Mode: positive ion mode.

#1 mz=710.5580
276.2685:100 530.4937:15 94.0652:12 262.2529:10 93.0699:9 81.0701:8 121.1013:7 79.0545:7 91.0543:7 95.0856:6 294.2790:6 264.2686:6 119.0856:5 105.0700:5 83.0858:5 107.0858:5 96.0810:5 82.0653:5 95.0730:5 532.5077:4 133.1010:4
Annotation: Ion formula C41H76NO8+; adduct and structure open. Eluted at 863 s.
Peaks: 532.5077 = C35H66NO2+ | 530.4937 = C35H64NO2+ | 294.2790 = C19H36NO+ | 276.2685 = C19H34N+ | 264.2686 = C18H34N+ | 262.2529 = C18H32N+ | 133.1010 = C10H13+ | 121.1013 = C9H13+ | 119.0856 = C9H11+ | 107.0858 = C8H11+ | 105.0700 = C8H9+ | 96.0810 = C6H10N+ | 95.0856 = C7H11+ | 94.0652 = C6H8N+ | 93.0699 = C7H9+ | 91.0543 = C7H7+ | 83.0858 = C6H11+ | 82.0653 = C5H8N+ | 81.0701 = C6H9+ | 79.0545 = C6H7+

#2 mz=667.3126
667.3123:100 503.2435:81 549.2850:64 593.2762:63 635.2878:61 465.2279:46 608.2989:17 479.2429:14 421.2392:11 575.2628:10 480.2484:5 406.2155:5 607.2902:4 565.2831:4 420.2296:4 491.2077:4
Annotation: C38H43N4O7+; most likely C38H42N4O7 as [M+H]+. No structure assigned. Eluted at 926 s.
Peaks: 667.3123 = C38H43N4O7+ (precursor) | 635.2878 = C37H39N4O6+ | 607.2902 = C36H39N4O5+ | 593.2762 = C35H37N4O5+ | 406.2155 = C29H28NO+
Candidates for C38H42N4O7 [M+H]+, with the chance of each: COC(=O)CCC1=C(C)c2cc3[nH]c(cc4nc(cc5[nH]c(cc1n2)c(C)c5CCC(=O)OC)C(CCC(=O)OC)=C4C)c(C)c3C(C)=O 0.27 | C=Cc1c2[nH]c(c1C)C=C1N=C(C(=C(O)C(=O)OC)C3=NC(=CC4=NC(=C2)C(C)=C4CC)C(C)=C3C(=O)OC)C(CCC(=O)OCC)C1C 0.13 | CCC1=C(C)C2=NC1=CC1=C(C)C3=C(O)C(C)(C(=O)OC)C(=C4NC(=CC5=NC(=C2)C(CC(=O)OC)=C5C)C(C)C4CCC(=O)OC)C3=N1 0.07 | C=Cc1c(C)c2cc3nc(c4c5nc(cc6[nH]c(cc1[nH]2)c(C)c6CC)C(C)=C5C(=O)OC4(O)C(=O)OCC)C(CCC(=O)OCC)C3C 0.04 | COC(=O)CCC1=C(C)C2=NC1=Cc1[nH]c(c(=C(C)O)c1C)=CC1=NC(=CC3=NC(=C2)C(C)=C3CCC(=O)OC)C(CCC(=O)OC)=C1C 0.04 | something else 0.45

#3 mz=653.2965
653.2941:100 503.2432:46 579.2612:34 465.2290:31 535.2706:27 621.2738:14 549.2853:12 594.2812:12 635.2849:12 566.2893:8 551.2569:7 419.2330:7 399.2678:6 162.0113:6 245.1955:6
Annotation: C37H41N4O7+; most likely C37H40N4O7 as [M+H]+. No structure assigned. Eluted at 913 s.
Peaks: 653.2941 = C37H41N4O7+ (precursor) | 635.2849 = C37H39N4O6+ | 594.2812 = C35H38N4O5+• | 579.2612 = C34H35N4O5+ | 566.2893 = C36H40NO5+ | 419.2330 = C26H31N2O3+ | 399.2678 = C29H35O+
Candidates for C37H40N4O7 [M+H]+, with the chance of each: C=Cc1c(C)c2cc3nc(c4c5nc(cc6[nH]c(cc1[nH]2)c(C)c6CC)C(C)=C5C(=O)OC4(OC)C(=O)OC)C(CCC(=O)OC)C3C 0.18 | C=Cc1c2[nH]c(c1C)C=C1N=C(C(=C(O)C(=O)OC)C3=NC(=CC4=NC(=C2)C(C)=C4CC)C(C)=C3C(=O)OC)C(CCC(=O)OC)C1C 0.18 | CCC1=C(C=O)c2cc3[nH]c(cc4nc(c5c6[nH]c(cc1n2)c(C)c6C(=O)C5(OC)C(=O)OC)C(CCC(=O)OC)C4C)c(C)c3CC (in silico) 0.03 | something else 0.61

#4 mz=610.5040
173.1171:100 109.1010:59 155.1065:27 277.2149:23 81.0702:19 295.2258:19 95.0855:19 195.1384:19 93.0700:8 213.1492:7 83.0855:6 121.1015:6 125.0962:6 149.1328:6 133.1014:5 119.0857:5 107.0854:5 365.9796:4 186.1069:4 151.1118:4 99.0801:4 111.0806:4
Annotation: C36H68NO6+; most likely C36H64O6 as [M+NH4]+. No structure assigned. Eluted at 927 s.
Peaks: 295.2258 = C18H31O3+ | 213.1492 = C12H21O3+ | 195.1384 = C12H19O2+ | 173.1171 = C9H17O3+ | 155.1065 = C9H15O2+ | 151.1118 = C10H15O+ | 149.1328 = C11H17+ | 133.1014 = C10H13+ | 125.0962 = C8H13O+ | 121.1015 = C9H13+ | 119.0857 = C9H11+ | 111.0806 = C7H11O+ | 109.1010 = C8H13+ | 107.0854 = C8H11+ | 99.0801 = C6H11O+ | 95.0855 = C7H11+ | 93.0700 = C7H9+ | 83.0855 = C6H11+ | 81.0702 = C6H9+

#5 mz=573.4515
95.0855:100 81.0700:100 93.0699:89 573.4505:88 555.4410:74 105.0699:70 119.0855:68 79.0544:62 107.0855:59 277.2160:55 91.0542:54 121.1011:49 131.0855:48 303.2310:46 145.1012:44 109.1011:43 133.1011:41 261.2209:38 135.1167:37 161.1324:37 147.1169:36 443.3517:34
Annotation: Tentative composition C36H61O5+. Eluted at 809 s.
Peaks: 573.4505 = C36H61O5+ (precursor) | 555.4410 = C36H59O4+ | 443.3517 = C29H47O3+ | 303.2310 = C20H31O2+ | 277.2160 = C18H29O2+ | 261.2209 = C18H29O+ | 161.1324 = C12H17+ | 147.1169 = C11H15+ | 145.1012 = C11H13+ | 135.1167 = C10H15+ | 133.1011 = C10H13+ | 131.0855 = C10H11+ | 121.1011 = C9H13+ | 119.0855 = C9H11+ | 109.1011 = C8H13+ | 107.0855 = C8H11+ | 105.0699 = C8H9+ | 95.0855 = C7H11+ | 93.0699 = C7H9+ | 91.0542 = C7H7+ | 81.0700 = C6H9+ | 79.0544 = C6H7+

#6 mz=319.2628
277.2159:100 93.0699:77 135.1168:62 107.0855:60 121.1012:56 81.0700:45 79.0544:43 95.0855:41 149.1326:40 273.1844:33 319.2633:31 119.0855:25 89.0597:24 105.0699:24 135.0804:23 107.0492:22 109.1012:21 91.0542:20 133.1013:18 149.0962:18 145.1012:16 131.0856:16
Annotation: Ion formula C21H35O2+; adduct and structure open. Eluted at 811 s.
Peaks: 319.2633 = C21H35O2+ (precursor) | 277.2159 = C18H29O2+ | 149.1326 = C11H17+ | 149.0962 = C10H13O+ | 145.1012 = C11H13+ | 135.1168 = C10H15+ | 135.0804 = C9H11O+ | 133.1013 = C10H13+ | 131.0856 = C10H11+ | 121.1012 = C9H13+ | 119.0855 = C9H11+ | 109.1012 = C8H13+ | 107.0855 = C8H11+ | 107.0492 = C7H7O+ | 105.0699 = C8H9+ | 95.0855 = C7H11+ | 93.0699 = C7H9+ | 91.0542 = C7H7+ | 81.0700 = C6H9+ | 79.0544 = C6H7+

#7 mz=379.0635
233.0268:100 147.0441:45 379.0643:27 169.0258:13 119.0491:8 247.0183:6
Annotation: Coumaroyl + C6H9O8, O=C(C=Cc1ccc(O)cc1)OC(C(=O)O)C(O)C(O)C(O)C(=O)O or a close isomer (C15H16O10, [M+Na]+). Eluted at 937 s.
Peaks: 379.0643 = C15H16NaO10+ (precursor) | 233.0268 = C6H10NaO8+ | 169.0258 = C9H6NaO2+ | 147.0441 = C9H7O2+ | 119.0491 = C8H7O+
Candidates for C15H16O10 [M+Na]+, with the chance of each: Coumaroyl + C6H9O8, O=C(C=Cc1ccc(O)cc1)OC(C(=O)O)C(O)C(O)C(O)C(=O)O 0.33 | something else 0.67

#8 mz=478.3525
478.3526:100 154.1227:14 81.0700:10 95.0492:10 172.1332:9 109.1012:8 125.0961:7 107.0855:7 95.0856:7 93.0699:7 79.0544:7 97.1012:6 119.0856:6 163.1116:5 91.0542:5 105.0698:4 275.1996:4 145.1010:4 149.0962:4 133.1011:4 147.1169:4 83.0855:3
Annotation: Tentative composition C28H48NO5+. Eluted at 810 s.
Peaks: 478.3526 = C28H48NO5+ (precursor) | 275.1996 = C18H27O2+ | 172.1332 = C9H18NO2+ | 163.1116 = C11H15O+ | 154.1227 = C9H16NO+ | 149.0962 = C10H13O+ | 147.1169 = C11H15+ | 145.1010 = C11H13+ | 133.1011 = C10H13+ | 125.0961 = C8H13O+ | 119.0856 = C9H11+ | 109.1012 = C8H13+ | 107.0855 = C8H11+ | 105.0698 = C8H9+ | 97.1012 = C7H13+ | 95.0856 = C7H11+ | 95.0492 = C6H7O+ | 93.0699 = C7H9+ | 91.0542 = C7H7+ | 83.0855 = C6H11+ | 81.0700 = C6H9+ | 79.0544 = C6H7+

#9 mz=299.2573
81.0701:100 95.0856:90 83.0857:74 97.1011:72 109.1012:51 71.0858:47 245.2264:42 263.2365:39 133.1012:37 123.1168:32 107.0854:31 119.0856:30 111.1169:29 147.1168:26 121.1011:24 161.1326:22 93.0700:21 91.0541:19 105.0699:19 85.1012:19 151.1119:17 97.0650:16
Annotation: Ion formula C18H35O3+; adduct and structure open. Eluted at 806 s.
Peaks: 263.2365 = C18H31O+ | 245.2264 = C18H29+ | 161.1326 = C12H17+ | 151.1119 = C10H15O+ | 147.1168 = C11H15+ | 133.1012 = C10H13+ | 123.1168 = C9H15+ | 121.1011 = C9H13+ | 119.0856 = C9H11+ | 111.1169 = C8H15+ | 109.1012 = C8H13+ | 107.0854 = C8H11+ | 105.0699 = C8H9+ | 97.1011 = C7H13+ | 97.0650 = C6H9O+ | 95.0856 = C7H11+ | 93.0700 = C7H9+ | 91.0541 = C7H7+ | 85.1012 = C6H13+ | 83.0857 = C6H11+ | 81.0701 = C6H9+ | 71.0858 = C5H11+

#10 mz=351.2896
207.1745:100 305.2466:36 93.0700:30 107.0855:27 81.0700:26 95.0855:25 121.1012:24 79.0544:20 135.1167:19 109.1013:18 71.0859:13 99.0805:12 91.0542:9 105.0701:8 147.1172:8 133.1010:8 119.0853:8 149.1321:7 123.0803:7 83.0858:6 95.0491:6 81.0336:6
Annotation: Ion formula C22H39O3+; adduct and structure open. Eluted at 857 s.
Peaks: 305.2466 = C20H33O2+ | 207.1745 = C14H23O+ | 149.1321 = C11H17+ | 147.1172 = C11H15+ | 135.1167 = C10H15+ | 133.1010 = C10H13+ | 123.0803 = C8H11O+ | 121.1012 = C9H13+ | 119.0853 = C9H11+ | 109.1013 = C8H13+ | 107.0855 = C8H11+ | 105.0701 = C8H9+ | 99.0805 = C6H11O+ | 95.0855 = C7H11+ | 95.0491 = C6H7O+ | 93.0700 = C7H9+ | 91.0542 = C7H7+ | 83.0858 = C6H11+ | 81.0700 = C6H9+ | 81.0336 = C5H5O+ | 79.0544 = C6H7+ | 71.0859 = C5H11+

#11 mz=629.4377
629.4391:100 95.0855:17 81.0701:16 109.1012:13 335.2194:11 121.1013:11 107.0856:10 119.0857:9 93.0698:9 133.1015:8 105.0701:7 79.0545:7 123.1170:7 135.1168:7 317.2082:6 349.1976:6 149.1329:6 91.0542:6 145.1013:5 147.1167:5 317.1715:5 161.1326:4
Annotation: Level 4: C38H60O7 | [M+H]+. Eluted at 850 s.
Peaks: 629.4391 = C38H61O7+ (precursor) | 161.1326 = C12H17+ | 149.1329 = C11H17+ | 147.1167 = C11H15+ | 145.1013 = C11H13+ | 135.1168 = C10H15+ | 133.1015 = C10H13+ | 123.1170 = C9H15+ | 121.1013 = C9H13+ | 119.0857 = C9H11+ | 109.1012 = C8H13+ | 107.0856 = C8H11+ | 105.0701 = C8H9+ | 95.0855 = C7H11+ | 93.0698 = C7H9+ | 91.0542 = C7H7+ | 81.0701 = C6H9+ | 79.0545 = C6H7+

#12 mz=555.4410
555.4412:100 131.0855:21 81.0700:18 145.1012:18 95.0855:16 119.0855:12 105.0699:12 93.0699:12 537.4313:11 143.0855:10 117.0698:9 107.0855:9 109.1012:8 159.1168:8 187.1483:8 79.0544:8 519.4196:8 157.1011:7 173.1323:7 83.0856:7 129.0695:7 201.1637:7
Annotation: Ion formula C36H59O4+; adduct and structure open. Eluted at 810 s.
Peaks: 555.4412 = C36H59O4+ (precursor) | 537.4313 = C36H57O3+ | 519.4196 = C36H55O2+ | 201.1637 = C15H21+ | 187.1483 = C14H19+ | 173.1323 = C13H17+ | 159.1168 = C12H15+ | 157.1011 = C12H13+ | 145.1012 = C11H13+ | 143.0855 = C11H11+ | 131.0855 = C10H11+ | 129.0695 = C10H9+ | 119.0855 = C9H11+ | 117.0698 = C9H9+ | 109.1012 = C8H13+ | 107.0855 = C8H11+ | 105.0699 = C8H9+ | 95.0855 = C7H11+ | 93.0699 = C7H9+ | 83.0856 = C6H11+ | 81.0700 = C6H9+ | 79.0544 = C6H7+

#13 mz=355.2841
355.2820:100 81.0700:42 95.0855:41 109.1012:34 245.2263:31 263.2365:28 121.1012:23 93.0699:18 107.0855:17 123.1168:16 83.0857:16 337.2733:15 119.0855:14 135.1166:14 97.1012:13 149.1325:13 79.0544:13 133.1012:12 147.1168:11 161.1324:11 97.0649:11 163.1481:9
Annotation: Level 3: C21H38O4 | [M+H]+ | MG 18:2 or isomer. The chain is known only by its carbons and double bonds. Eluted at 817 s.
Peaks: 355.2820 = C21H39O4+ (precursor) | 337.2733 = C21H37O3+ | 263.2365 = C18H31O+ | 245.2263 = C18H29+ | 163.1481 = C12H19+ | 161.1324 = C12H17+ | 149.1325 = C11H17+ | 147.1168 = C11H15+ | 135.1166 = C10H15+ | 133.1012 = C10H13+ | 123.1168 = C9H15+ | 121.1012 = C9H13+ | 119.0855 = C9H11+ | 109.1012 = C8H13+ | 107.0855 = C8H11+ | 97.1012 = C7H13+ | 97.0649 = C6H9O+ | 95.0855 = C7H11+ | 93.0699 = C7H9+ | 83.0857 = C6H11+ | 81.0700 = C6H9+ | 79.0544 = C6H7+

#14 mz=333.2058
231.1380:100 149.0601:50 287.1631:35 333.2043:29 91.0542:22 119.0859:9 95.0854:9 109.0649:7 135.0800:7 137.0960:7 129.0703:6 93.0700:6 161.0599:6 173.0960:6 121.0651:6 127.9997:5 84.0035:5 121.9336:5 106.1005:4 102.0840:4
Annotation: C20H29O4+; most likely C20H28O4 as [M+H]+. No structure assigned. Class: Prenol lipids. Eluted at 886 s.
Peaks: 333.2043 = C20H29O4+ (precursor) | 287.1631 = C18H23O3+ | 231.1380 = C15H19O2+ | 173.0960 = C12H13O+ | 161.0599 = C10H9O2+ | 149.0601 = C9H9O2+ | 137.0960 = C9H13O+ | 135.0800 = C9H11O+ | 129.0703 = C10H9+ | 121.0651 = C8H9O+ | 119.0859 = C9H11+ | 109.0649 = C7H9O+ | 95.0854 = C7H11+ | 93.0700 = C7H9+ | 91.0542 = C7H7+
Candidates for C20H28O4 [M+H]+, with the chance of each: CCC(C)C(=O)OC1c2c(C)coc2CC2CCC(=O)C(C)C21C 0.06 | Cc1coc2c1CC1(C)C(C)CCCC1(OC(=O)CC(C)C)C2=O 0.05 | Cc1coc2c1CC1(C)C(CCC(OC(=O)CC(C)C)C1C)C2=O 0.04 | something else 0.85

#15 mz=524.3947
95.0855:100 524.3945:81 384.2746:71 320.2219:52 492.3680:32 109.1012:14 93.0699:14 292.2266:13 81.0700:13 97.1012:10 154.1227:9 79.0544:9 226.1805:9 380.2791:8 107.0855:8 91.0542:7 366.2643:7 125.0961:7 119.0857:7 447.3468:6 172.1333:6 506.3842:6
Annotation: Ion formula C30H54NO6+; adduct and structure open. Eluted at 818 s.
Peaks: 524.3945 = C30H54NO6+ (precursor) | 506.3842 = C30H52NO5+ | 492.3680 = C29H50NO5+ | 447.3468 = C28H47O4+ | 384.2746 = C21H38NO5+ | 380.2791 = C22H38NO4+ | 366.2643 = C21H36NO4+ | 320.2219 = C19H30NO3+ | 292.2266 = C18H30NO2+ | 226.1805 = C13H24NO2+ | 172.1333 = C9H18NO2+ | 154.1227 = C9H16NO+ | 125.0961 = C8H13O+ | 119.0857 = C9H11+ | 109.1012 = C8H13+ | 107.0855 = C8H11+ | 97.1012 = C7H13+ | 95.0855 = C7H11+ | 93.0699 = C7H9+ | 91.0542 = C7H7+ | 81.0700 = C6H9+ | 79.0544 = C6H7+

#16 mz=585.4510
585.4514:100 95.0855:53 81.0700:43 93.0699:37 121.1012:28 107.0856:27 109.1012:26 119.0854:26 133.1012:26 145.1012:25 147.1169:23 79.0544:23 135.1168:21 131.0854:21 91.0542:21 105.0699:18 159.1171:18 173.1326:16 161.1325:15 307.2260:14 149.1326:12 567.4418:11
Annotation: Ion formula C37H61O5+; adduct and structure open. Eluted at 906 s.
Peaks: 585.4514 = C37H61O5+ (precursor) | 567.4418 = C37H59O4+ | 307.2260 = C19H31O3+ | 173.1326 = C13H17+ | 161.1325 = C12H17+ | 159.1171 = C12H15+ | 149.1326 = C11H17+ | 147.1169 = C11H15+ | 145.1012 = C11H13+ | 135.1168 = C10H15+ | 133.1012 = C10H13+ | 131.0854 = C10H11+ | 121.1012 = C9H13+ | 119.0854 = C9H11+ | 109.1012 = C8H13+ | 107.0856 = C8H11+ | 105.0699 = C8H9+ | 95.0855 = C7H11+ | 93.0699 = C7H9+ | 91.0542 = C7H7+ | 81.0700 = C6H9+ | 79.0544 = C6H7+

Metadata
Species: Solanum lycopersicum
Instrument: Q Exactive
Study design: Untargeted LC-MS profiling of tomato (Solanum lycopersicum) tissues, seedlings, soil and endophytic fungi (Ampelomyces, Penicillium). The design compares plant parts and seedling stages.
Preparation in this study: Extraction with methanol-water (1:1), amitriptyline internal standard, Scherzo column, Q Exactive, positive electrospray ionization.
Sample: method: Scherzo column, positive ESI, Q Exactive; material: Seedling; extract: methanol-water (1:1); time: 1 days post planting
Project: Tomato Endophyte Positive Mode
